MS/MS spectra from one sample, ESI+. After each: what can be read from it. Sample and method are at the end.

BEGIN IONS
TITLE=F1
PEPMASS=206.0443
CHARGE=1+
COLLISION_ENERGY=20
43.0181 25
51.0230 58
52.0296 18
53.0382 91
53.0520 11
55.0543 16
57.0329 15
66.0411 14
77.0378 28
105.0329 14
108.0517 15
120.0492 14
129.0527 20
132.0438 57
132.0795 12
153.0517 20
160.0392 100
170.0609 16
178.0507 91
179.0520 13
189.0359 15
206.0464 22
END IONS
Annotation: Composition C10H8NO4+; not identified further. (p = 0.97). Observed at 373 s.
Structure candidates for C10H7NO4 [M+H]+, most likely first: 0.24 xanthurenic acid, O=C(O)c1cc(O)c2cccc(O)c2n1; 0.76 none of these
Annotated peaks: 43.0181 C2H3O+; 51.0230 C4H3+; 53.0382 C4H5+; 77.0378 C6H5+; 105.0329 C7H5O+; 132.0438 C8H6NO+; 160.0392 C9H6NO2+; 206.0464 precursor

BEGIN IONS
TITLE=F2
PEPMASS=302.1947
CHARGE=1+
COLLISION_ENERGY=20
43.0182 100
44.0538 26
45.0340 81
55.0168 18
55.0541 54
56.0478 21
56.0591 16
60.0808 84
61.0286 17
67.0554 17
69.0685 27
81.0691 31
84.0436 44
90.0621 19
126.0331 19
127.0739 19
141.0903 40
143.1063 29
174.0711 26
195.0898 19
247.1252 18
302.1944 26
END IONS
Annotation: Composition C15H28NO5+; not identified further. (p = 0.91). Observed at 374 s.
Annotated peaks: 43.0182 C2H3O+; 45.0340 C2H5O+; 55.0168 C3H3O+; 55.0541 C4H7+; 60.0808 C3H10N+; 61.0286 C2H5O2+; 81.0691 C6H9+; 84.0436 C4H6NO+; 127.0739 C7H11O2+; 141.0903 C8H13O2+; 143.1063 C8H15O2+; 302.1944 precursor

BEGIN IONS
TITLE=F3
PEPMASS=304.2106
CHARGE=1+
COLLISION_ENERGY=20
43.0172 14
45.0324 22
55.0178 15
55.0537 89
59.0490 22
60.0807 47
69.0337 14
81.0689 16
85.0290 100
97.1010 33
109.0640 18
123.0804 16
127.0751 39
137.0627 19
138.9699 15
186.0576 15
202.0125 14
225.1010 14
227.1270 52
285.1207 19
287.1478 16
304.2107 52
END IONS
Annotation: acylcarnitine; CAR 8:0;O; C15H29NO5; [M+H]+. Observed at 374 s.
Annotated peaks: 43.0172 C2H3O+; 45.0324 C2H5O+; 55.0178 C3H3O+; 55.0537 C4H7+; 59.0490 C3H7O+; 60.0807 C3H10N+; 69.0337 C4H5O+; 81.0689 C6H9+; 85.0290 C4H5O2+; 97.1010 C7H13+; 109.0640 C7H9O+; 123.0804 C8H11O+; 127.0751 C7H11O2+; 227.1270 C12H19O4+; 304.2107 precursor

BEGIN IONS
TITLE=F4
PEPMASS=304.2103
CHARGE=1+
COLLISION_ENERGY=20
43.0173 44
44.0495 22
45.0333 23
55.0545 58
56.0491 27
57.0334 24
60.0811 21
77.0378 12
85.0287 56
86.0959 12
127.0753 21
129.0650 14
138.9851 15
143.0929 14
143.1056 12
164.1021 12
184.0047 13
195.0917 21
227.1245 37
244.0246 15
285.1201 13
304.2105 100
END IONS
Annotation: acylcarnitine; CAR 8:0;O; C15H29NO5; [M+H]+. Observed at 375 s.
Annotated peaks: 43.0173 C2H3O+; 44.0495 C2H6N+; 45.0333 C2H5O+; 55.0545 C4H7+; 56.0491 C3H6N+; 57.0334 C3H5O+; 60.0811 C3H10N+; 77.0378 C6H5+; 85.0287 C4H5O2+; 86.0959 C5H12N+; 127.0753 C7H11O2+; 143.1056 C8H15O2+; 304.2105 precursor

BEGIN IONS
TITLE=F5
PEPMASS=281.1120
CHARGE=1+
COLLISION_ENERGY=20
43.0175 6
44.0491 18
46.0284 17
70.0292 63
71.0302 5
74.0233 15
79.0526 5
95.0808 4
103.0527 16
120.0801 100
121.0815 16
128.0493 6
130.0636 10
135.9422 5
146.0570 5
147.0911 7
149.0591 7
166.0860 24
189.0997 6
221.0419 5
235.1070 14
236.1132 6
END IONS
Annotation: C13H17N2O5+; most likely C13H16N2O5 as [M+H]+. No structure assigned. (p = 0.95). Observed at 375 s.
Structure candidates for C13H16N2O5 [M+H]+, most likely first: 0.45 beta-aspartyl-phenylalanine, NC(CC(=O)NC(Cc1ccccc1)C(=O)O)C(=O)O; 0.55 none of these
Annotated peaks: 43.0175 C2H3O+; 44.0491 C2H6N+; 46.0284 CH4NO+; 70.0292 C3H4NO+; 74.0233 C2H4NO2+; 120.0801 C8H10N+; 128.0493 C9H6N+; 130.0636 C9H8N+; 147.0911 C9H11N2+; 149.0591 C9H9O2+; 166.0860 C9H12NO2+; 235.1070 C12H15N2O3+

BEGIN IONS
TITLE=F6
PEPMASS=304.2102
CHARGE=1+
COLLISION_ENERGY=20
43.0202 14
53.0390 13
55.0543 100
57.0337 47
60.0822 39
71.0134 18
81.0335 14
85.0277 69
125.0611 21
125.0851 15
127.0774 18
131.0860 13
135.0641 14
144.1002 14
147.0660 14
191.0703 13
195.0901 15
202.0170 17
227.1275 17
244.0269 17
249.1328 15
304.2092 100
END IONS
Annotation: Level 3: CAR 8:0;O | C15H29NO5 | [M+H]+. Observed at 376 s.
Annotated peaks: 53.0390 C4H5+; 55.0543 C4H7+; 57.0337 C3H5O+; 71.0134 C3H3O2+; 81.0335 C5H5O+; 85.0277 C4H5O2+; 131.0860 C10H11+; 135.0641 C5H11O4+; 227.1275 C12H19O4+; 304.2092 precursor

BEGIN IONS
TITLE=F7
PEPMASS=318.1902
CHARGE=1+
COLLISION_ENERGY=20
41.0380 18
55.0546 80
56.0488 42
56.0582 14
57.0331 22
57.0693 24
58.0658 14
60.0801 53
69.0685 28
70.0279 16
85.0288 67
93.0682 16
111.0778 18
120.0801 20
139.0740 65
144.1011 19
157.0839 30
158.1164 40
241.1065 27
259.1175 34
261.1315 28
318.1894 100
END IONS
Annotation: Fragments are those of a acylcarnitine. Mass fits CAR 8:1;O2, C15H27NO6, as [M+H]+. Only the carbons, unsaturation and extra oxygens of the chain are known. Observed at 376 s.
Annotated peaks: 41.0380 C3H5+; 55.0546 C4H7+; 56.0488 C3H6N+; 57.0331 C3H5O+; 57.0693 C4H9+; 58.0658 C3H8N+; 60.0801 C3H10N+; 70.0279 C3H4NO+; 85.0288 C4H5O2+; 120.0801 C8H10N+; 139.0740 C8H11O2+; 144.1011 C7H14NO2+; 158.1164 C8H16NO2+; 241.1065 C12H17O5+; 259.1175 C12H19O6+; 261.1315 C12H21O6+; 318.1894 precursor

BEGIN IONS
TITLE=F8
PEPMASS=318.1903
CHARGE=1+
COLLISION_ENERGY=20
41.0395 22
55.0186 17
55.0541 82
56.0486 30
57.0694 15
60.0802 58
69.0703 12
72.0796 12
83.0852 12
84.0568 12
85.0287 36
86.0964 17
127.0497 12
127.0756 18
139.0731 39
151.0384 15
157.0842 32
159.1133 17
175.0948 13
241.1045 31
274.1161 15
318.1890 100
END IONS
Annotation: Level 3: CAR 8:1;O2 | C15H27NO6 | [M+H]+. Observed at 376 s.
Annotated peaks: 55.0541 C4H7+; 56.0486 C3H6N+; 57.0694 C4H9+; 60.0802 C3H10N+; 69.0703 C5H9+; 72.0796 C4H10N+; 83.0852 C6H11+; 85.0287 C4H5O2+; 86.0964 C5H12N+; 127.0756 C7H11O2+; 151.0384 C8H7O3+; 318.1890 precursor

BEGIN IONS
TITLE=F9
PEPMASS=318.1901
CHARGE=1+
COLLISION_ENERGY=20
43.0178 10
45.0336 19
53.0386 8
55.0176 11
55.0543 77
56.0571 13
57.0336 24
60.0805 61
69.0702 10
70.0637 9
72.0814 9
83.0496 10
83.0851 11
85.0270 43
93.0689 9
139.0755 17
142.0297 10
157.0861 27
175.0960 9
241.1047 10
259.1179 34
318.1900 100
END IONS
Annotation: Level 3: CAR 8:1;O2 | C15H27NO6 | [M+H]+. Observed at 376 s.
Annotated peaks: 43.0178 C2H3O+; 45.0336 C2H5O+; 53.0386 C4H5+; 55.0176 C3H3O+; 55.0543 C4H7+; 57.0336 C3H5O+; 60.0805 C3H10N+; 69.0702 C5H9+; 72.0814 C4H10N+; 83.0496 C5H7O+; 83.0851 C6H11+; 93.0689 C7H9+; 139.0755 C8H11O2+; 157.0861 C8H13O3+; 175.0960 C8H15O4+; 318.1900 precursor

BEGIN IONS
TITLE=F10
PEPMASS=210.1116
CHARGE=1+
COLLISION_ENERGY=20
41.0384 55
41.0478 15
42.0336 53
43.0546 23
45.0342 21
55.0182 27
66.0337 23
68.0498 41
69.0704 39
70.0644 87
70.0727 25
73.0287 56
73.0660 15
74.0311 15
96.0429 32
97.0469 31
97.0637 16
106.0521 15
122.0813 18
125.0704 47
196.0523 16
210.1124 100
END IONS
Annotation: Composition C11H16NO3+; not identified further. (p = 0.97). Observed at 377 s.
Annotated peaks: 41.0384 C3H5+; 42.0336 C2H4N+; 43.0546 C3H7+; 45.0342 C2H5O+; 55.0182 C3H3O+; 66.0337 C4H4N+; 68.0498 C4H6N+; 69.0704 C5H9+; 70.0644 C4H8N+; 73.0287 C3H5O2+; 97.0637 C6H9O+; 122.0813 C4H12NO3+; 210.1124 precursor

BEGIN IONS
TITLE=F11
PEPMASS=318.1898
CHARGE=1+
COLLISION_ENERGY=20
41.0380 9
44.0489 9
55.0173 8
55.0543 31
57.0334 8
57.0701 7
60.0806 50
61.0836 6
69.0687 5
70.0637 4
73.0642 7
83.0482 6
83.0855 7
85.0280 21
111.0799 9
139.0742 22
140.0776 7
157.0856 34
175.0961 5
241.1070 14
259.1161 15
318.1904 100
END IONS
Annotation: Lipid: CAR 8:1;O2 (C15H27NO6, [M+H]+). Observed at 378 s.
Annotated peaks: 41.0380 C3H5+; 44.0489 C2H6N+; 55.0173 C3H3O+; 55.0543 C4H7+; 57.0334 C3H5O+; 57.0701 C4H9+; 60.0806 C3H10N+; 69.0687 C5H9+; 73.0642 C4H9O+; 83.0482 C5H7O+; 83.0855 C6H11+; 85.0280 C4H5O2+; 111.0799 C7H11O+; 139.0742 C8H11O2+; 157.0856 C8H13O3+; 175.0961 C8H15O4+; 241.1070 C12H17O5+; 259.1161 C12H19O6+; 318.1904 precursor

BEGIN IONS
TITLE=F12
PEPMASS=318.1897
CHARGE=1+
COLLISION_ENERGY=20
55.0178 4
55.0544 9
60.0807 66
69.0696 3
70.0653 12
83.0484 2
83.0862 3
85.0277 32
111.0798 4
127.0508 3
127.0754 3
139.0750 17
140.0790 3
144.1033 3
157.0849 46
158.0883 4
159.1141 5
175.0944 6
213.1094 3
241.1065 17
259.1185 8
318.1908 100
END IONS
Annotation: Fragments are those of a acylcarnitine. Mass fits CAR 8:1;O2, C15H27NO6, as [M+H]+. Observed at 379 s.
Annotated peaks: 55.0178 C3H3O+; 55.0544 C4H7+; 60.0807 C3H10N+; 69.0696 C5H9+; 70.0653 C4H8N+; 85.0277 C4H5O2+; 111.0798 C7H11O+; 127.0754 C7H11O2+; 139.0750 C8H11O2+; 157.0849 C8H13O3+; 241.1065 C12H17O5+; 318.1908 precursor

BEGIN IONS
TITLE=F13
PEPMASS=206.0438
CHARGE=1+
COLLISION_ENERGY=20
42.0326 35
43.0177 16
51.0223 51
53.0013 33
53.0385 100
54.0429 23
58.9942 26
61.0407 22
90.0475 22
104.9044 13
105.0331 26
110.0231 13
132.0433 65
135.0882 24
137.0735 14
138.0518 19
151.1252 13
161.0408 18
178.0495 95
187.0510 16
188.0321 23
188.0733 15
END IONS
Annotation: Composition C10H8NO4+; not identified further. (p = 0.97). Observed at 380 s.
Structure candidates for C10H7NO4 [M+H]+, most likely first: 0.30 xanthurenic acid, O=C(O)c1cc(O)c2cccc(O)c2n1; 0.70 none of these
Annotated peaks: 43.0177 C2H3O+; 51.0223 C4H3+; 53.0013 C3HO+; 53.0385 C4H5+; 105.0331 C7H5O+; 110.0231 C5H4NO2+; 132.0433 C8H6NO+; 178.0495 C9H8NO3+

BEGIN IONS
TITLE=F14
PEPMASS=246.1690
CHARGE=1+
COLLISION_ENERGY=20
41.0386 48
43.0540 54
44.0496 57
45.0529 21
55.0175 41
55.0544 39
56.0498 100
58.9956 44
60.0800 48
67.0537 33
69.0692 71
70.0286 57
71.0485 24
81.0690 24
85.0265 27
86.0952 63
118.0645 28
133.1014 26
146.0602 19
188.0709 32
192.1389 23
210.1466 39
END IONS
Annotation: Composition C12H24NO4+; not identified further. (p = 0.91). Observed at 382 s.
Annotated peaks: 41.0386 C3H5+; 43.0540 C3H7+; 44.0496 C2H6N+; 55.0175 C3H3O+; 55.0544 C4H7+; 56.0498 C3H6N+; 60.0800 C3H10N+; 67.0537 C5H7+; 69.0692 C5H9+; 70.0286 C3H4NO+; 71.0485 C4H7O+; 81.0690 C6H9+; 86.0952 C5H12N+; 118.0645 C8H8N+; 133.1014 C10H13+

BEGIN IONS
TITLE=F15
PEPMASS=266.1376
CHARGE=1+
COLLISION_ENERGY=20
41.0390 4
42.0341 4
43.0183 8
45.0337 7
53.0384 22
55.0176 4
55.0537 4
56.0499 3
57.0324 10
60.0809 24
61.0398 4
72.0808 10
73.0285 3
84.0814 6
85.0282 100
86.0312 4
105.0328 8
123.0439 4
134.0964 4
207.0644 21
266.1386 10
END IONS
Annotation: Composition C14H20NO4+; not identified further. (p = 0.99). Observed at 383 s.
Annotated peaks: 43.0183 C2H3O+; 45.0337 C2H5O+; 53.0384 C4H5+; 57.0324 C3H5O+; 60.0809 C3H10N+; 72.0808 C4H10N+; 84.0814 C5H10N+; 85.0282 C4H5O2+; 105.0328 C7H5O+; 207.0644 C11H11O4+; 266.1386 precursor

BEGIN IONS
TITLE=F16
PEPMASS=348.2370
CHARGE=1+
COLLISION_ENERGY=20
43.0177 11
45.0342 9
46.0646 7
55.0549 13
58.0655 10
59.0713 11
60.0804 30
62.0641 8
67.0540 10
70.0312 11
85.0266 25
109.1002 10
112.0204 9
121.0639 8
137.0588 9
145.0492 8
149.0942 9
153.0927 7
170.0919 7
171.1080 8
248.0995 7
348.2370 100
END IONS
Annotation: CAR 10:0;O2, C17H33NO6, [M+H]+; acylcarnitine by its class-specific fragments. Only the carbons, unsaturation and extra oxygens of the chain are known. Observed at 383 s.
Annotated peaks: 43.0177 C2H3O+; 45.0342 C2H5O+; 46.0646 C2H8N+; 55.0549 C4H7+; 58.0655 C3H8N+; 60.0804 C3H10N+; 67.0540 C5H7+; 109.1002 C8H13+; 121.0639 C8H9O+; 137.0588 C8H9O2+; 145.0492 C6H9O4+; 348.2370 precursor

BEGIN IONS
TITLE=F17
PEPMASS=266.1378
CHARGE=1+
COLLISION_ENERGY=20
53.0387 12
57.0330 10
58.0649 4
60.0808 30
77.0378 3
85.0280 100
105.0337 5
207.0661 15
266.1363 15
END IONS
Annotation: Composition C14H20NO4+; not identified further. (p = 0.99). Observed at 383 s.
Annotated peaks: 53.0387 C4H5+; 57.0330 C3H5O+; 58.0649 C3H8N+; 60.0808 C3H10N+; 85.0280 C4H5O2+; 105.0337 C7H5O+; 266.1363 precursor

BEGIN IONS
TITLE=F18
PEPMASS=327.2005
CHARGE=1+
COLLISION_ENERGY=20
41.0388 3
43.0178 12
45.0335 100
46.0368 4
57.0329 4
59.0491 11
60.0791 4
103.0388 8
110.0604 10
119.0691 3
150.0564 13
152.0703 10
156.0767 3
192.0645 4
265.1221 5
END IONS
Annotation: C14H31O8+; most likely C14H30O8 as [M+H]+. No structure assigned. Class: Organooxygen compounds. (p = 0.91). Observed at 383 s.
Structure candidates for C14H30O8 [M+H]+, most likely first: 0.30 heptaethylene glycol, OCCOCCOCCOCCOCCOCCOCCO; 0.70 none of these
Annotated peaks: 43.0178 C2H3O+; 45.0335 C2H5O+; 57.0329 C3H5O+; 59.0491 C3H7O+; 103.0388 C4H7O3+

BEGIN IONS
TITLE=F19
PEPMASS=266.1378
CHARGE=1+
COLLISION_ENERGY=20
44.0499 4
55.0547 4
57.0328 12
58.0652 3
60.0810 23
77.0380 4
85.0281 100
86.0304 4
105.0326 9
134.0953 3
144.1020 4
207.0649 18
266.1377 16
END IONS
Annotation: Composition C14H20NO4+; not identified further. (p = 0.99). Observed at 384 s.
Annotated peaks: 44.0499 C2H6N+; 57.0328 C3H5O+; 60.0810 C3H10N+; 85.0281 C4H5O2+; 105.0326 C7H5O+; 207.0649 C11H11O4+; 266.1377 precursor

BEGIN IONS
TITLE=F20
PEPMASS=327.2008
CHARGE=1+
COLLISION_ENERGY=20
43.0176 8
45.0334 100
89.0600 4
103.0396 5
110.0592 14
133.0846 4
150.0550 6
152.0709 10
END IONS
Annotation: C14H31O8+; most likely C14H30O8 as [M+H]+. No structure assigned. Class: Organooxygen compounds. (p = 0.93). Observed at 384 s.
Structure candidates for C14H30O8 [M+H]+, most likely first: 0.30 heptaethylene glycol, OCCOCCOCCOCCOCCOCCOCCO; 0.70 none of these
Annotated peaks: 43.0176 C2H3O+; 45.0334 C2H5O+; 103.0396 C4H7O3+

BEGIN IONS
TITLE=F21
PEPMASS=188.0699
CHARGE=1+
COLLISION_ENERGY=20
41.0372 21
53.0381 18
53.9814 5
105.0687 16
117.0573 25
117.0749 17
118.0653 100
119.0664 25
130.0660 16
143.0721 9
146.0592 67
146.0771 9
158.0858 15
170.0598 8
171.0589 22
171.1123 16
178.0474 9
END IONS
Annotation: Composition C11H10NO2+; not identified further. (p = 0.99). Observed at 384 s.
Annotated peaks: 53.0381 C4H5+; 105.0687 C8H9+; 117.0573 C8H7N+•; 118.0653 C8H8N+; 146.0592 C9H8NO+; 170.0598 C11H8NO+

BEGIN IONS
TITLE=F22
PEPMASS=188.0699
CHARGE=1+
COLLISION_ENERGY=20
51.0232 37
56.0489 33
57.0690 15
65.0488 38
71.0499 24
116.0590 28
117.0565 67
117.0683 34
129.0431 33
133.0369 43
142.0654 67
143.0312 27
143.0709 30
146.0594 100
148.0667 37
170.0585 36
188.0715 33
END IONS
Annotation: Composition C11H10NO2+; not identified further. (p = 0.93). Observed at 385 s.
Annotated peaks: 51.0232 C4H3+; 56.0489 C3H6N+; 117.0565 C8H7N+•; 142.0654 C10H8N+; 146.0594 C9H8NO+; 170.0585 C11H8NO+; 188.0715 precursor

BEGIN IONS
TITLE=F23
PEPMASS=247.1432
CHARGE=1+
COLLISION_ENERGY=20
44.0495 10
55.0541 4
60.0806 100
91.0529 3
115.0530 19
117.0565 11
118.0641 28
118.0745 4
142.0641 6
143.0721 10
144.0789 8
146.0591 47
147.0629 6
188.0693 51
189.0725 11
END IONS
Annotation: [M+H]+ of Hypaphorine (C14H18N2O2); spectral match. [nH]1cc(CC(C(=O)[O-])[N+](C)(C)C)c2ccccc12. Belongs to Organic acids and derivatives / Carboxylic acids and derivatives. Observed at 385 s.
Annotated peaks: 60.0806 C3H10N+ protonated trimethylamine; 115.0530 C9H7+; 117.0565 C8H7N+•; 118.0641 C8H8N+; 142.0641 C10H8N+; 143.0721 C10H9N+•; 146.0591 C9H8NO+; 188.0693 C11H10NO2+

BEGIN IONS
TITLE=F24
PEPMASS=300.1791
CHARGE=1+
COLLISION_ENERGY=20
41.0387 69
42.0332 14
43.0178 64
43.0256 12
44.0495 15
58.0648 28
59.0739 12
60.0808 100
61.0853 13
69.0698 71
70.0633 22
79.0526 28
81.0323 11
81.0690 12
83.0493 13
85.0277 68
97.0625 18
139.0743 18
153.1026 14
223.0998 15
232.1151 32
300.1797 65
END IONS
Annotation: Fragments are those of a acylcarnitine. Mass fits CAR 8:2;O, C15H25NO5, as [M+H]+. Observed at 385 s.
Annotated peaks: 41.0387 C3H5+; 42.0332 C2H4N+; 43.0178 C2H3O+; 44.0495 C2H6N+; 58.0648 C3H8N+; 60.0808 C3H10N+; 69.0698 C5H9+; 81.0323 C5H5O+; 81.0690 C6H9+; 83.0493 C5H7O+; 85.0277 C4H5O2+; 139.0743 C8H11O2+; 300.1797 precursor

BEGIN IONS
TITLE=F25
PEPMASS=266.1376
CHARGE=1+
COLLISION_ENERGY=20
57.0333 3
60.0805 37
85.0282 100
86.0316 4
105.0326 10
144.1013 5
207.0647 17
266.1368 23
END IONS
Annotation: Composition C14H20NO4+; not identified further. (p = 0.99). Observed at 386 s.
Annotated peaks: 60.0805 C3H10N+; 85.0282 C4H5O2+; 105.0326 C7H5O+; 144.1013 C7H14NO2+; 207.0647 C11H11O4+; 266.1368 precursor

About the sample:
Sample origin: Homo sapiens
MS platform: Bruker TIMS tof MS
Material: urine
Extract: FASP residue (concentrate)
Sample: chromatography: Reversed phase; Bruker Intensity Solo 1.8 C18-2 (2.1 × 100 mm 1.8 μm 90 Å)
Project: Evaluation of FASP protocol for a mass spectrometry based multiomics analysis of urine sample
